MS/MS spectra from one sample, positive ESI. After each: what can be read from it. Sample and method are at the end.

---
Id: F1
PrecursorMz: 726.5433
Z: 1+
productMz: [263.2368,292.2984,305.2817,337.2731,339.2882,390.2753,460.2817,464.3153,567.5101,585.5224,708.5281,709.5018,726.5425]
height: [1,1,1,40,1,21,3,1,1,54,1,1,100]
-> [M+H]+ of PE O-36:4, C41H76NO7P. Estimated probability 0.99. Elutes at 407 s.
Fragment ions: m/z 726.5425 C41H77NO7P+ (precursor) | m/z 585.5224 C39H69O3+ (loss of C2H8NO4P) | m/z 460.2817 C23H43NO6P+ | m/z 390.2753 C20H41NO4P+ | m/z 337.2731 C21H37O3+

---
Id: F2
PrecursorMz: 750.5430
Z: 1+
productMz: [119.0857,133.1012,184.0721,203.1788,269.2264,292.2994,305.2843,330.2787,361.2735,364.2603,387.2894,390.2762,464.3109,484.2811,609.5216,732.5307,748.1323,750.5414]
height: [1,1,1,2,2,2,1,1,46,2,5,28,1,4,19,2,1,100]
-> Likely formula C43H76NO7P ([M+H]+, ion C43H77NO7P+). Class: Glycerophospholipids. Estimated probability 0.99. Elutes at 407 s.
Fragment ions: m/z 750.5414 C43H77NO7P+ (precursor) | m/z 732.5307 C43H75NO6P+ (loss of H2O) | m/z 484.2811 C25H43NO6P+ | m/z 390.2762 C20H41NO4P+ | m/z 387.2894 C25H39O3+ | m/z 364.2603 C18H39NO4P+ | m/z 361.2735 C23H37O3+ | m/z 203.1788 C15H23+

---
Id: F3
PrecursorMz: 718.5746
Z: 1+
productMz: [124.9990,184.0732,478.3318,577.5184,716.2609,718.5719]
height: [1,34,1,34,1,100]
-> Level 3: PC O-32:1 | C40H80NO7P | [M+H]+. Sum composition; the individual chains are not resolved. Elutes at 409 s.
Fragment ions: m/z 718.5719 C40H81NO7P+ (precursor) | m/z 577.5184 C37H69O4+ (loss of C3H12NO3P) | m/z 184.0732 C5H15NO4P+

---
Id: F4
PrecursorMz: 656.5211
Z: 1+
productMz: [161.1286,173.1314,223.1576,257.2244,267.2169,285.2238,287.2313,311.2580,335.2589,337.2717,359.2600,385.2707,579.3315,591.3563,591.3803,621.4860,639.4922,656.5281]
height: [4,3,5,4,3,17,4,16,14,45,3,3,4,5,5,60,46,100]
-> DG 38:7, C41H66O5, [M+NH4]+; diacylglycerol by its class-specific fragments. Sum composition; the individual chains are not resolved. Elutes at 420 s.
Fragment ions: m/z 656.5281 C41H70NO5+ (precursor) | m/z 621.4860 C41H65O4+ (loss of H2O + NH3) | m/z 359.2600 C23H35O3+ | m/z 335.2589 C21H35O3+ | m/z 311.2580 C19H35O3+ | m/z 285.2238 C20H29O+

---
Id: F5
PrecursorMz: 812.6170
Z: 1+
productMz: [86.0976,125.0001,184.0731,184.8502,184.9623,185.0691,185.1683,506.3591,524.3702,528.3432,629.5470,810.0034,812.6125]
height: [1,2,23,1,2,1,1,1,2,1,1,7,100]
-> PC 38:3, C46H86NO8P, [M+H]+; phosphatidylcholine by its class-specific fragments. Elutes at 421 s.
Fragment ions: m/z 812.6125 C46H87NO8P+ (precursor) | m/z 524.3702 C26H55NO7P+ | m/z 184.0731 C5H15NO4P+ | m/z 125.0001 C2H6O4P+

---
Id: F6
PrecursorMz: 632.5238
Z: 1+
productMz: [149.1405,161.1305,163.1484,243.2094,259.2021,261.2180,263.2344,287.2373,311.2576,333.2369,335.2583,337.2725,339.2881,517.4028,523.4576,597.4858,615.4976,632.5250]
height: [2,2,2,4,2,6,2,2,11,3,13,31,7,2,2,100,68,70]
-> Likely formula C39H66O5 ([M+NH4]+, ion C39H70NO5+). Class: Glycerolipids. Estimated probability 0.98. Elutes at 425 s.
Fragment ions: m/z 632.5250 C39H70NO5+ (precursor) | m/z 615.4976 C39H67O5+ (loss of NH3) | m/z 597.4858 C39H65O4+ (loss of H2O + NH3) | m/z 339.2881 C21H39O3+ | m/z 337.2725 C21H37O3+ | m/z 335.2583 C21H35O3+ | m/z 311.2576 C19H35O3+

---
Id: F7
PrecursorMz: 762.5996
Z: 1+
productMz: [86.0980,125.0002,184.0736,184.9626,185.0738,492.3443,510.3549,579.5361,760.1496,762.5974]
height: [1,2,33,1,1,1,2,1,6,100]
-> Lipid: PC 34:0 (C42H84NO8P, [M+H]+). Elutes at 425 s.
Fragment ions: m/z 762.5974 C42H85NO8P+ (precursor) | m/z 510.3549 C25H53NO7P+ | m/z 184.0736 C5H15NO4P+ | m/z 125.0002 C2H6O4P+

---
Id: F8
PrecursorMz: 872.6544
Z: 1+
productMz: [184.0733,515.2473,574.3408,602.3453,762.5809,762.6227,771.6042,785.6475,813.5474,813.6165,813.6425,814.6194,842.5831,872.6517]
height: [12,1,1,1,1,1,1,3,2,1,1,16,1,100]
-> [M+H]+ of PC O-44:8, C52H90NO7P (rule-based lipid annotation). Elutes at 427 s.
Fragment ions: m/z 872.6517 C52H91NO7P+ (precursor) | m/z 814.6194 C50H87O6P+• | m/z 813.6165 C50H86O6P+ (loss of C2H5NO) | m/z 771.6042 C48H84O5P+ (loss of C4H7NO2) | m/z 762.5809 C45H81NO6P+ (loss of C7H10O) | m/z 184.0733 C5H15NO4P+

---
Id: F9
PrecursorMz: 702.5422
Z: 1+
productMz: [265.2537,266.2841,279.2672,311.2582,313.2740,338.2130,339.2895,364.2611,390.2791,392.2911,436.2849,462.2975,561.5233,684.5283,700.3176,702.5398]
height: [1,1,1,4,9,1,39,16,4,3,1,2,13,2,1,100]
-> Likely formula C39H76NO7P ([M+H]+, ion C39H77NO7P+). Class: Glycerophospholipids. Estimated probability 1.00. Elutes at 431 s.
Fragment ions: m/z 702.5398 C39H77NO7P+ (precursor) | m/z 561.5233 C37H69O3+ (loss of C2H8NO4P) | m/z 462.2975 C23H45NO6P+ | m/z 392.2911 C20H43NO4P+ | m/z 390.2791 C20H41NO4P+ | m/z 364.2611 C18H39NO4P+ | m/z 339.2895 C21H39O3+ | m/z 313.2740 C19H37O3+ | m/z 311.2582 C19H35O3+

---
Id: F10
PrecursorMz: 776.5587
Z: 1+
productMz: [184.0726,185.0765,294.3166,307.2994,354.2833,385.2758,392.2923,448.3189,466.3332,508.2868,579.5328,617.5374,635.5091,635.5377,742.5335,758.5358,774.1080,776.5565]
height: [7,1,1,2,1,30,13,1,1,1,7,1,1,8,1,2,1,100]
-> Composition C45H79NO7P+; not identified further. Class: Glycerophospholipids. Estimated probability 1.00. Elutes at 433 s.
Fragment ions: m/z 776.5565 C45H79NO7P+ (precursor) | m/z 579.5328 C37H71O4+ (loss of C8H8NO3P) | m/z 392.2923 C20H43NO4P+ | m/z 385.2758 C25H37O3+ | m/z 307.2994 C21H39O+ | m/z 184.0726 C5H15NO4P+

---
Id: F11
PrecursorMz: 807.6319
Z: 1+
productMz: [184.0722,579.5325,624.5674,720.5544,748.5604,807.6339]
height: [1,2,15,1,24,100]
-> [M+Na]+ of SM 40:2;O2, C45H89N2O6P. Estimated probability 0.99. Elutes at 434 s.
Fragment ions: m/z 807.6339 C45H89N2NaO6P+ (precursor) | m/z 748.5604 C42H80NNaO6P+ (loss of C3H9N)

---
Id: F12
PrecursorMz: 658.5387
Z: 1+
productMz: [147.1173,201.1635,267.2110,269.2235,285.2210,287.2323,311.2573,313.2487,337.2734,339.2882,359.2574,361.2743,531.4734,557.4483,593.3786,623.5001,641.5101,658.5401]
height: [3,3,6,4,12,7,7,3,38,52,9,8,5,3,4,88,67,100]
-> Lipid: DG 38:6 (C41H68O5, [M+NH4]+). Sum composition; the individual chains are not resolved. Elutes at 443 s.
Fragment ions: m/z 658.5401 C41H72NO5+ (precursor) | m/z 623.5001 C41H67O4+ (loss of H2O + NH3) | m/z 361.2743 C23H37O3+ | m/z 359.2574 C23H35O3+ | m/z 339.2882 C21H39O3+ | m/z 337.2734 C21H37O3+ | m/z 311.2573 C19H35O3+ | m/z 285.2210 C20H29O+ | m/z 267.2110 C20H27+

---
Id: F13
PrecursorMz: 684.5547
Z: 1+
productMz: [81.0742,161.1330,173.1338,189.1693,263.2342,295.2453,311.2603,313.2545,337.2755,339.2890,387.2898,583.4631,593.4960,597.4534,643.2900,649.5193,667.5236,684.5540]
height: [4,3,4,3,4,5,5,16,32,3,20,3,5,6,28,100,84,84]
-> DG 18:2_22:5, C43H70O5, [M+NH4]+; diacylglycerol by its class-specific fragments. Elutes at 443 s.
Fragment ions: m/z 684.5540 C43H74NO5+ (precursor) | m/z 649.5193 C43H69O4+ (loss of H2O + NH3) | m/z 597.4534 C38H61O5+ (loss of C5H13N) | m/z 593.4960 C40H65O3+ (loss of C3H9NO2) | m/z 387.2898 C25H39O3+ | m/z 337.2755 C21H37O3+ | m/z 313.2545 C22H33O+ | m/z 311.2603 C19H35O3+

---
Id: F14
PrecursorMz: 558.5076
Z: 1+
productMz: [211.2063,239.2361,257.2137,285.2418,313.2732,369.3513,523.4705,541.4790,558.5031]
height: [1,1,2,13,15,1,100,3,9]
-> Tentative composition C33H68NO5+. Elutes at 446 s.
Fragment ions: m/z 523.4705 C33H63O4+ (loss of H2O + NH3) | m/z 313.2732 C19H37O3+ | m/z 285.2418 C17H33O3+

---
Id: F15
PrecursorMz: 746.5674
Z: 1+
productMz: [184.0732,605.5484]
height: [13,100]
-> Composition C41H81NO8P+; not identified further. Class: Glycerophospholipids. Estimated probability 1.00. Elutes at 446 s.
Fragment ions: m/z 605.5484 C39H73O4+ (loss of C2H8NO4P) | m/z 184.0732 C5H15NO4P+

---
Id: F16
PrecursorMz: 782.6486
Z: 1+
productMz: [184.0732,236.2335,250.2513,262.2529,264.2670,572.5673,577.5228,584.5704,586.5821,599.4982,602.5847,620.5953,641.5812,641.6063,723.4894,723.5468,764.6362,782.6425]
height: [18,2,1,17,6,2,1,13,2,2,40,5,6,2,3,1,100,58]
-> Likely formula C46H87NO8 ([M+H]+, ion C46H88NO8+). Class: Sphingolipids. Estimated probability 0.99. Elutes at 449 s.
Fragment ions: m/z 764.6362 C46H86NO7+ (loss of H2O) | m/z 620.5953 C40H78NO3+ (loss of C6H10O5) | m/z 602.5847 C40H76NO2+ (loss of C6H12O6) | m/z 262.2529 C18H32N+ | m/z 184.0732 C9H12O4+•

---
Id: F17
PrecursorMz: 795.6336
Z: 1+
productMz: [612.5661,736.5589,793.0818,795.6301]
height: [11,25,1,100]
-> Likely formula C44H89N2O6P ([M+Na]+, ion C44H89N2NaO6P+). Class: Sphingolipids. Estimated probability 0.97. Elutes at 449 s.
Fragment ions: m/z 795.6301 C44H89N2NaO6P+ (precursor) | m/z 736.5589 C41H80NNaO6P+ (loss of C3H9N)

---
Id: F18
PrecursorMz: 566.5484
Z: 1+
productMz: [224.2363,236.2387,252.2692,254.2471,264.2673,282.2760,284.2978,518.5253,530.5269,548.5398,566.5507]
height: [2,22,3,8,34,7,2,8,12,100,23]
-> Likely formula C36H71NO3 ([M+H]+, ion C36H72NO3+). Class: Sphingolipids. Estimated probability 0.99. Elutes at 450 s.
Fragment ions: m/z 566.5507 C36H72NO3+ (precursor) | m/z 548.5398 C36H70NO2+ (loss of H2O) | m/z 530.5269 C36H68NO+ (loss of 2 H2O) | m/z 264.2673 C18H34N+ | m/z 254.2471 C16H32NO+ | m/z 236.2387 C16H30N+

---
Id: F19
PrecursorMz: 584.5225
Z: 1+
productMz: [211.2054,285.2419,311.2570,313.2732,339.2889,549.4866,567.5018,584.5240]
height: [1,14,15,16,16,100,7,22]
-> Likely formula C35H66O5 ([M+NH4]+, ion C35H70NO5+). Class: Glycerolipids. Estimated probability 1.00. Elutes at 450 s.
Fragment ions: m/z 584.5240 C35H70NO5+ (precursor) | m/z 567.5018 C35H67O5+ (loss of NH3) | m/z 549.4866 C35H65O4+ (loss of H2O + NH3) | m/z 339.2889 C21H39O3+ | m/z 313.2732 C19H37O3+ | m/z 311.2570 C19H35O3+ | m/z 285.2419 C17H33O3+

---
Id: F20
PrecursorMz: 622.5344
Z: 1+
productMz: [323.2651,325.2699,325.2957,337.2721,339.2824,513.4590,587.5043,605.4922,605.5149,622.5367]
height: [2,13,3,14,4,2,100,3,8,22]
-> Tentative composition C38H72NO5+. Elutes at 450 s.
Fragment ions: m/z 622.5367 C38H72NO5+ (precursor) | m/z 605.5149 C38H69O5+ (loss of NH3) | m/z 587.5043 C38H67O4+ (loss of H2O + NH3) | m/z 337.2721 C21H37O3+

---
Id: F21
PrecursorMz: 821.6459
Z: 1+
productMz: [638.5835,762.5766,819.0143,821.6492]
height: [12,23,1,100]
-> Likely formula C46H91N2O6P ([M+Na]+, ion C46H91N2NaO6P+). Class: Sphingolipids. Estimated probability 0.99. Elutes at 453 s.
Fragment ions: m/z 821.6492 C46H91N2NaO6P+ (precursor) | m/z 762.5766 C43H82NNaO6P+ (loss of C3H9N)

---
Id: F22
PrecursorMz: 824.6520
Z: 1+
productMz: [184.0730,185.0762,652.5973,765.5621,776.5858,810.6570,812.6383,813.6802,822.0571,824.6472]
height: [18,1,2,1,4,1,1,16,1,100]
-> Level 3: PC O-40:4 | C48H90NO7P | [M+H]+. Only the total of carbons and double bonds is known. Elutes at 457 s.
Fragment ions: m/z 824.6472 C48H91NO7P+ (precursor) | m/z 184.0730 C5H15NO4P+

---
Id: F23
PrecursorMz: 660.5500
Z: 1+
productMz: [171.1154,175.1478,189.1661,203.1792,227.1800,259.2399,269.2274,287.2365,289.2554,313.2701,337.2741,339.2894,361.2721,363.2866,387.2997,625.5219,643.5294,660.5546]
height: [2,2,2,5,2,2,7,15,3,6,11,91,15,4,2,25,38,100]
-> Composition C41H74NO5+; not identified further. Class: Glycerolipids. Estimated probability 1.00. Elutes at 459 s.
Fragment ions: m/z 660.5546 C41H74NO5+ (precursor) | m/z 643.5294 C41H71O5+ (loss of NH3) | m/z 625.5219 C41H69O4+ (loss of H2O + NH3) | m/z 361.2721 C23H37O3+ | m/z 339.2894 C21H39O3+ | m/z 337.2741 C21H37O3+ | m/z 287.2365 C20H31O+ | m/z 269.2274 C20H29+ | m/z 203.1792 C15H23+

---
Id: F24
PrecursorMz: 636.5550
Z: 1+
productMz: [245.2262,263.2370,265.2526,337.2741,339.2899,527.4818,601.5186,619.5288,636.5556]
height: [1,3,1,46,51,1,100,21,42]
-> [M+NH4]+ of DG 18:1_18:2, C39H70O5 (rule-based lipid annotation). Chain lengths come from the fragments; sn-positions and double-bond positions are open. Elutes at 465 s.
Fragment ions: m/z 636.5556 C39H74NO5+ (precursor) | m/z 619.5288 C39H71O5+ (loss of NH3) | m/z 601.5186 C39H69O4+ (loss of H2O + NH3) | m/z 339.2899 C21H39O3+ | m/z 337.2741 C21H37O3+

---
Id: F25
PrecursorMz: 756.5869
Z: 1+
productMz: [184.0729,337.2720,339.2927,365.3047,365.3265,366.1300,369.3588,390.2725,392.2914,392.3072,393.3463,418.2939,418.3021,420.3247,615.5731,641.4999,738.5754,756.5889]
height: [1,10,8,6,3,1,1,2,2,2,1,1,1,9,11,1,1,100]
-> Composition C43H83NO7P+; not identified further. Class: Glycerophospholipids. Estimated probability 0.99. Elutes at 466 s.
Fragment ions: m/z 756.5889 C43H83NO7P+ (precursor) | m/z 615.5731 C41H75O3+ (loss of C2H8NO4P) | m/z 420.3247 C22H47NO4P+ | m/z 392.2914 C20H43NO4P+ | m/z 365.3047 C23H41O3+ | m/z 339.2927 C24H37N+• | m/z 337.2720 C21H37O3+ | m/z 184.0729 C5H15NO4P+

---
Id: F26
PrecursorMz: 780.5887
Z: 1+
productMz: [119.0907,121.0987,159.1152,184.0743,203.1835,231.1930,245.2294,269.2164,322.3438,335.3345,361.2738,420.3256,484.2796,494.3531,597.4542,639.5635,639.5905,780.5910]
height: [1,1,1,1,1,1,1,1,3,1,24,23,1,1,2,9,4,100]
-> Likely formula C45H82NO7P ([M+H]+, ion C45H83NO7P+). Class: Glycerophospholipids. Estimated probability 0.97. Elutes at 471 s.
Fragment ions: m/z 780.5910 C45H83NO7P+ (precursor) | m/z 361.2738 C23H37O3+

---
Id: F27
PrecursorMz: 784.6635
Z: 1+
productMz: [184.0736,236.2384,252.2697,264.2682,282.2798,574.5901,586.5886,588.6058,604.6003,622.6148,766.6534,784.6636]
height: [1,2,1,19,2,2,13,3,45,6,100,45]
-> Likely formula C46H89NO8 ([M+H]+, ion C46H90NO8+). Class: Sphingolipids. Estimated probability 1.00. Elutes at 476 s.
Fragment ions: m/z 784.6636 C46H90NO8+ (precursor) | m/z 766.6534 C46H88NO7+ (loss of H2O) | m/z 622.6148 C40H80NO3+ (loss of C6H10O5) | m/z 604.6003 C40H78NO2+ (loss of C6H12O6) | m/z 264.2682 C18H34N+

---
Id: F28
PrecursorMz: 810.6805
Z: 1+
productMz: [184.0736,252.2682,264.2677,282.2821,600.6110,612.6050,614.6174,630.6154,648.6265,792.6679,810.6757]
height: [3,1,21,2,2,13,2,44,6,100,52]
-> [M+H]+ of C48H91NO8. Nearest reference: HexCer 18:1;O2/24:1; the fit is partial. Belongs to hexosylceramide. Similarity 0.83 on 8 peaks. Elutes at 477 s.
Fragment ions: m/z 810.6757 C48H92NO8+ (precursor) | m/z 792.6679 C48H90NO7+ (loss of H2O) | m/z 630.6154 C42H80NO2+ (loss of C6H12O6) | m/z 600.6110 C41H78NO+ | m/z 264.2677 C18H34N+ | m/z 252.2682 C17H34N+

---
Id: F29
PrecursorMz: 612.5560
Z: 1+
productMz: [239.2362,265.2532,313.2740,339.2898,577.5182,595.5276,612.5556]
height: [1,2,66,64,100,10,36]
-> Lipid: DG 16:0_18:1 (C37H70O5, [M+NH4]+). Elutes at 479 s.
Fragment ions: m/z 612.5556 C37H74NO5+ (precursor) | m/z 595.5276 C37H71O5+ (loss of NH3) | m/z 577.5182 C37H69O4+ (loss of H2O + NH3) | m/z 339.2898 C21H39O3+ | m/z 313.2740 C19H37O3+

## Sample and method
Run type: pooled QC
Method: positive mode
Project: Metabolomics Workbench ST000699 - GNPS - Human vitreous amino acid & lipid analysis
